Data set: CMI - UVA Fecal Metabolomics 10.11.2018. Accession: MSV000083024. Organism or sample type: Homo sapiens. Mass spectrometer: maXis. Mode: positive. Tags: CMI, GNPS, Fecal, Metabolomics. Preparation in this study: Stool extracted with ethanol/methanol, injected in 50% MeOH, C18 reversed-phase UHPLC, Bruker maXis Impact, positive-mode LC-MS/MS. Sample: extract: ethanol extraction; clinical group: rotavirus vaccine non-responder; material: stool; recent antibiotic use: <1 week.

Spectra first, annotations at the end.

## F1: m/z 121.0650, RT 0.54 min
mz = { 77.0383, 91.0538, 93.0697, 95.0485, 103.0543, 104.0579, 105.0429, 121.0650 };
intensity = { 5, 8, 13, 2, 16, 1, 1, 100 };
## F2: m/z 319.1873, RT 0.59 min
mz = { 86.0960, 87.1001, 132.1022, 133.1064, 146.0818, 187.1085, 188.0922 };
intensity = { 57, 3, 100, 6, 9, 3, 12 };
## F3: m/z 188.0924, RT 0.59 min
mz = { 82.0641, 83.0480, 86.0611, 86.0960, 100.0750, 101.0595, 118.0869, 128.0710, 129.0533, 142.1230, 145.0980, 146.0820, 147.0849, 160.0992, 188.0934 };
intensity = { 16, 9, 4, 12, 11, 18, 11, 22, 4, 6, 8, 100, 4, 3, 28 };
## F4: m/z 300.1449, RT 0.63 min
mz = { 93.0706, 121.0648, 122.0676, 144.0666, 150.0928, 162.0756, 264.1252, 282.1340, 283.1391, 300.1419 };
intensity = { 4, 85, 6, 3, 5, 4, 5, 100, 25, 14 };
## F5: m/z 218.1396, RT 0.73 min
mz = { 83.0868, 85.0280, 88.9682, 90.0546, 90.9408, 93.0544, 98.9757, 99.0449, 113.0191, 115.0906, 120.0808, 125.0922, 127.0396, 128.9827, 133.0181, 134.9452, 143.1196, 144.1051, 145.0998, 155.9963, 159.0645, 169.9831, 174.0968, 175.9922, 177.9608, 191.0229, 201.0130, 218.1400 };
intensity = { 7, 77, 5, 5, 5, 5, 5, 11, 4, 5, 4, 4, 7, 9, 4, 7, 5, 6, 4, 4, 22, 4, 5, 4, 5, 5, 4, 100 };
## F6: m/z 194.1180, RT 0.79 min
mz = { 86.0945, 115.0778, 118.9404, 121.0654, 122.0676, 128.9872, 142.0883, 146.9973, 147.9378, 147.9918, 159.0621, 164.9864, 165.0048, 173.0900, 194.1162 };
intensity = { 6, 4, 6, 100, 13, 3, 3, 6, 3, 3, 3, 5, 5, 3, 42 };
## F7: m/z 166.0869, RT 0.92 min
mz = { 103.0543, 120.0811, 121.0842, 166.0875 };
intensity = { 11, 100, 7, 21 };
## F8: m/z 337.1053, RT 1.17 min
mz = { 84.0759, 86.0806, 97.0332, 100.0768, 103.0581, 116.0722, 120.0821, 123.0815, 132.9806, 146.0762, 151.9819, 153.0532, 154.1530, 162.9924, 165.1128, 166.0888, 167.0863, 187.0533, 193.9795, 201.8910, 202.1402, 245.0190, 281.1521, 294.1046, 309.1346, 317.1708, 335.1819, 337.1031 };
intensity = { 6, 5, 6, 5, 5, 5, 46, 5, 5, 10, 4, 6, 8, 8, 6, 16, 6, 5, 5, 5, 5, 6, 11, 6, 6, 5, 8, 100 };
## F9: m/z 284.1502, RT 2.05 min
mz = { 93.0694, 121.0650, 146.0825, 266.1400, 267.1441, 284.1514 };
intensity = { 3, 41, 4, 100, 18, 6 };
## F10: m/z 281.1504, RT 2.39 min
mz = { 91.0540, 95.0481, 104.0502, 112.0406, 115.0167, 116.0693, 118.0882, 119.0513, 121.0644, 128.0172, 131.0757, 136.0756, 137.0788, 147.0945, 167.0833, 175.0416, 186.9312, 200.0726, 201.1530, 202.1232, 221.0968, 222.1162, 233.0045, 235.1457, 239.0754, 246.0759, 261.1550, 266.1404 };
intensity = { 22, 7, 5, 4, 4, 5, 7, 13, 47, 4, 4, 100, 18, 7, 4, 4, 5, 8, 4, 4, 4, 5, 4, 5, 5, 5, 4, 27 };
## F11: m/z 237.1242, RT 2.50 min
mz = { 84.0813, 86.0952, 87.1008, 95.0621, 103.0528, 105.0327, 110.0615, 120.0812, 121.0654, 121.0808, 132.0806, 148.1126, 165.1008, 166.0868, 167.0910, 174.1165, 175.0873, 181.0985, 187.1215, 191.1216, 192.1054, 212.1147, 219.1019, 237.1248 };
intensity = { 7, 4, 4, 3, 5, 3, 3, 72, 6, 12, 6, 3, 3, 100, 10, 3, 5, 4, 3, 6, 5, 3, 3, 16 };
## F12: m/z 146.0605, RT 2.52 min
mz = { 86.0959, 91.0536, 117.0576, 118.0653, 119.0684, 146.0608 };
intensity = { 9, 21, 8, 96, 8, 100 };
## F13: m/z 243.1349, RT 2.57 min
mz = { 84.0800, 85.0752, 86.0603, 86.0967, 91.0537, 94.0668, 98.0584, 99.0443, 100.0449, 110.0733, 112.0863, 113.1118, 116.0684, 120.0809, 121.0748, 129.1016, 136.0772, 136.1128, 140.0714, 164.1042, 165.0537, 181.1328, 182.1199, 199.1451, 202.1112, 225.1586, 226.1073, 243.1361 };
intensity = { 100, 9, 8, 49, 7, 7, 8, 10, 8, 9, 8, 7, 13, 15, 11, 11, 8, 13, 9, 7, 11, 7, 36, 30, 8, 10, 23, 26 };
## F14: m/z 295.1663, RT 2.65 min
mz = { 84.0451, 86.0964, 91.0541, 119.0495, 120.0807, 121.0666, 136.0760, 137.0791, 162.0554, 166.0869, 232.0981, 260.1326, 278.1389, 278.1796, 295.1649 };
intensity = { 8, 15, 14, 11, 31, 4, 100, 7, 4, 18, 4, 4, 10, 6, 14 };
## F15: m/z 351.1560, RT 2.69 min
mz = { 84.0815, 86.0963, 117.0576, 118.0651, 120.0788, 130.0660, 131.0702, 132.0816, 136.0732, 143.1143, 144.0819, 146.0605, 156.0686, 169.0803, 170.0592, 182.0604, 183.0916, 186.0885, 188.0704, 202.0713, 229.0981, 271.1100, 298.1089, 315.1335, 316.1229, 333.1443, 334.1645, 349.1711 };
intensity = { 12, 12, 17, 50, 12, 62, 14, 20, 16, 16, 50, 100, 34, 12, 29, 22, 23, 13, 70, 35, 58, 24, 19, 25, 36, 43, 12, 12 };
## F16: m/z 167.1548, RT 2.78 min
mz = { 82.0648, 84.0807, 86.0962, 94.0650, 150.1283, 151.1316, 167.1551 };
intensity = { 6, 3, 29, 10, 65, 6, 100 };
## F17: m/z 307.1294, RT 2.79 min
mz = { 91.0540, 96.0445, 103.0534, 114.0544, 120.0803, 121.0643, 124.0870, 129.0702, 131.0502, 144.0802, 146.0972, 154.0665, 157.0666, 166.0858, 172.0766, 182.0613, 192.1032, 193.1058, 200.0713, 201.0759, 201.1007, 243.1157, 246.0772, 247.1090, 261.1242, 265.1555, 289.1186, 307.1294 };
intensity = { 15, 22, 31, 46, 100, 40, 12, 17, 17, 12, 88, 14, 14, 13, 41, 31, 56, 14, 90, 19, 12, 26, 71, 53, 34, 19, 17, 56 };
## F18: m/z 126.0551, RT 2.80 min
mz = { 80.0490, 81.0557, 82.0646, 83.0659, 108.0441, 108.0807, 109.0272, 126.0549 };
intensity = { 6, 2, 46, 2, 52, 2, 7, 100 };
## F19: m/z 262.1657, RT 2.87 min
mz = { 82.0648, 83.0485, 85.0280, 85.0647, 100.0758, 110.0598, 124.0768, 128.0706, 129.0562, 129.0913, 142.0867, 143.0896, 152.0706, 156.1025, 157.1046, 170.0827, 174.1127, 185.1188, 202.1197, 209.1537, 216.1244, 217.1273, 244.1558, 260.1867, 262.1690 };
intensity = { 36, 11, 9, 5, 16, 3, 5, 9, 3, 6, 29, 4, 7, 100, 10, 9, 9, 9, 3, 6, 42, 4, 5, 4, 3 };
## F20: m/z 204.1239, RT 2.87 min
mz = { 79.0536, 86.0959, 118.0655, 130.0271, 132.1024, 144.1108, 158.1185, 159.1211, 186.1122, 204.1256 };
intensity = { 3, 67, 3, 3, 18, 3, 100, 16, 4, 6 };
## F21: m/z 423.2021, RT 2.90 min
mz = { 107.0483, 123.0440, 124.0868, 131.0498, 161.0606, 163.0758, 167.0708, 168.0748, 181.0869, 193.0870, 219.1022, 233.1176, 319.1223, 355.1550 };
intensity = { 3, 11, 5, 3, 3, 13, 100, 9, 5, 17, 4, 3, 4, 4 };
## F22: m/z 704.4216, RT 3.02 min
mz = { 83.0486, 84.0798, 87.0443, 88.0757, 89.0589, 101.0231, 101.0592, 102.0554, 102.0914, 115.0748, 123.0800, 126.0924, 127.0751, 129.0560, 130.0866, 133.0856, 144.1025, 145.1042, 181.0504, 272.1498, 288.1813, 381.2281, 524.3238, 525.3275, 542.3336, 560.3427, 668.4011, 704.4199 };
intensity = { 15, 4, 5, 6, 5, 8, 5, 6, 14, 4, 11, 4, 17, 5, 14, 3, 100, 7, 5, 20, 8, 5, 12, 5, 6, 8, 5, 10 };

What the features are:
F1 (121.0650): Ion formula C8H9O+; adduct and structure open.
F2 (319.1873): Likely formula C14H26N2O6 ([M+H]+, ion C14H27N2O6+). Likely class: Carboxylic acids and derivatives.
F3 (188.0924): Ion formula C8H14NO4+; adduct and structure open.
F4 (300.1449): Likely formula C14H21NO6 ([M+H]+, ion C14H22NO6+).
Candidates for C14H21NO6 [M+H]+, with the chance of each: 6% Oc1ccc(CCNCC2(O)OCC(O)C(O)C2O)cc1 (in silico); 5% OCC1OC(O)(CNCCc2ccc(O)cc2)C(O)C1O (in silico); 89% none of these
F5 (218.1396): Ion formula C10H20NO4+; adduct and structure open.
F6 (194.1180): Ion formula C11H16NO2+; adduct and structure open.
F7 (166.0869): Ion formula C9H12NO2+; adduct and structure open. Likely class: Carboxylic acids and derivatives.
F8 (337.1053): No annotation.
F9 (284.1502): Likely formula C14H21NO5 ([M+H]+, ion C14H22NO5+). Confidence 0.91.
F10 (281.1504): Likely formula C14H20N2O4 ([M+H]+, ion C14H21N2O4+). Likely class: Carboxylic acids and derivatives.
F11 (237.1242): Likely formula C12H16N2O3 ([M+H]+, ion C12H17N2O3+). Likely class: Carboxylic acids and derivatives. Confidence 0.93.
Candidates for C12H16N2O3 [M+H]+, with the chance of each: 29% Ala-phe, CC(N)C(=O)NC(Cc1ccccc1)C(=O)O; 71% none of these
F12 (146.0605): Ion formula C9H8NO+; adduct and structure open.
F13 (243.1349): Ion formula C11H19N2O4+; adduct and structure open. Likely class: Carboxylic acids and derivatives.
F14 (295.1663): [M+H]+ of C15H22N2O4. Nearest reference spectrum H-Tyr-Leu-OH, CC(C)CC(NC(=O)C(N)Cc1ccc(O)cc1)C(=O)O; the fit is partial, so an isomer is as likely. Belongs to Carboxylic acids and derivatives.
F15 (351.1560): Likely formula C17H22N2O6 ([M+H]+, ion C17H23N2O6+). Confidence 0.94.
F16 (167.1548): Ion formula C10H19N2+; adduct and structure open. Confidence 1.00.
F17 (307.1294): Likely formula C15H18N2O5 ([M+H]+, ion C15H19N2O5+). Likely class: Carboxylic acids and derivatives.
F18 (126.0551): Assigned ions: 108.0441 C6H6NO+, 82.0646 C5H8N+, 80.0490 C5H6N+. Likely formula C6H7NO2 ([M+H]+, ion C6H8NO2+). Confidence 0.99.
Candidates for C6H7NO2 [M+H]+, with the chance of each: 8% 1,4-dihydropyridine-3-carboxylic acid, O=C(O)C1=CNC=CC1; 5% 3-methyl-1H-pyrrole-2-carboxylic Acid, Cc1cc[nH]c1C(=O)O; 87% none of these
F19 (262.1657): Likely formula C12H23NO5 ([M+H]+, ion C12H24NO5+). Likely class: Carboxylic acids and derivatives.
F20 (204.1239): Ion formula C9H18NO4+; adduct and structure open. Likely class: Carboxylic acids and derivatives.
F21 (423.2021): Likely formula C22H30O8 ([M+H]+, ion C22H31O8+).
Candidates for C22H30O8 [M+H]+, with the chance of each: 44% 5,5'-Dimethoxysecoisolariciresinol, COc1cc(CC(CO)C(CO)Cc2cc(OC)c(O)c(OC)c2)cc(OC)c1O; 7% COc1cc(CC(O)C(O)CC(O)CCc2cc(OC)c(O)c(OC)c2)ccc1O; 49% none of these
F22 (704.4216): Likely formula C35H61NO13 ([M+H]+, ion C35H62NO13+).
